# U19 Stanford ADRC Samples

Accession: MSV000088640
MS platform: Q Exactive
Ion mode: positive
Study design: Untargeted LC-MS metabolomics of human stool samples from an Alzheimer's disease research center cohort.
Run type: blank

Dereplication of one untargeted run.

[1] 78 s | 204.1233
strong (>30%): 81.0700 [C6H9+] 95.0856 [C7H11+] 109.0650 [C7H9O+] 123.0806 [C8H11O+] 141.0912 [C8H13O2+] 151.0755 [C9H11O2+] 163.9403 169.0860 [C9H13O3+] 187.0968 [C9H15O4+]
medium (5-30%): 76.0759 79.0544 [C6H7+] 81.0338 [C5H5O+] 85.0286 [C4H5O2+] 97.1013 [C7H13+] 107.0856 [C8H11+] 113.0235 125.0964 [C8H13O+] 128.9509
Best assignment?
Composition C9H18NO4+; not identified further. Confidence 1.00.

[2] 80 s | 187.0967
strong (>30%): 81.0700 [C6H9+] 95.0855 [C7H11+] 109.0649 [C7H9O+] 123.0806 [C8H11O+] 163.9404 164.9835
medium (5-30%): 55.9349 79.0545 [C6H7+] 105.9348 111.0805 [C7H11O+] 113.0234 [C5H5O3+] 117.9591 119.9754 125.0963 [C8H13O+] 128.9512 141.0914 [C8H13O2+] 151.0755 [C9H11O2+] 153.0911
Annotation?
Likely formula C9H14O4 ([M+H]+, ion C9H15O4+). Confidence 0.92.

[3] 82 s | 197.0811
strong (>30%): 73.0287 [C3H5O2+] 85.0285 [C4H5O2+] 127.0392 [C6H7O3+] 145.0499 [C6H9O4+] 151.0392 [C8H7O3+]
medium (5-30%): 81.0701 [C6H9+] 95.0492 [C6H7O+] 95.0857 [C7H11+] 107.0857 [C8H11+] 125.0601 [C7H9O2+] 126.9557 139.0756 [C8H11O2+] 155.0699 [C8H11O3+] 155.9746 158.0029 179.0706 [C10H11O3+] 179.1069 181.0974
Identity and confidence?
Ion C10H13O4+; neutral C10H12O4, RDBE 5; structure open.

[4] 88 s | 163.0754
strong (>30%): 69.0338 [C4H5O+] 84.9598 85.0286 [C4H5O2+] 89.0598 105.0336 [C7H5O+] 105.0699 [C8H9+] 107.0858 [C8H11+] 117.0550 117.9590 136.0761 139.9826 145.0651 [C10H9O+] 146.0815 163.0756 [C10H11O2+ precursor]
medium (5-30%): 61.0289 [C2H5O2+] 73.0287 [C3H5O2+] 118.9676 119.0857 [C9H11+]
Annotation?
Composition C10H11O2+; not identified further. Confidence 0.99.
Candidates for C10H10O2 [M+H]+, with the chance of each: Benzoylacetone, CC(=O)CC(=O)c1ccccc1: 0.23; 1,7-bis(ethenyl)-3,8-dioxatricyclo[5.1.0.02,4]oct-5-ene, C=CC12C=CC3OC3C1(C=C)O2: 0.04; 4-phenylbut-3-enoic acid, O=C(O)CC=Cc1ccccc1: 0.04; something else: 0.69

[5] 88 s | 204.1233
strong (>30%): 109.0650 [C7H9O+] 123.0807 [C8H11O+] 141.0913 [C8H13O2+] 169.0861 [C9H13O3+] 187.0967 [C9H15O4+]
medium (5-30%): 55.9350 81.0700 [C6H9+] 95.0858 [C7H11+] 97.1013 [C7H13+] 105.0702 [C8H9+] 113.0236 124.0843 125.0964 [C8H13O+] 128.9514 137.0604 [C8H9O2+] 151.0756 [C9H11O2+] 163.9406 189.1127
Annotation?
Composition C9H18NO4+; not identified further. Confidence 1.00.
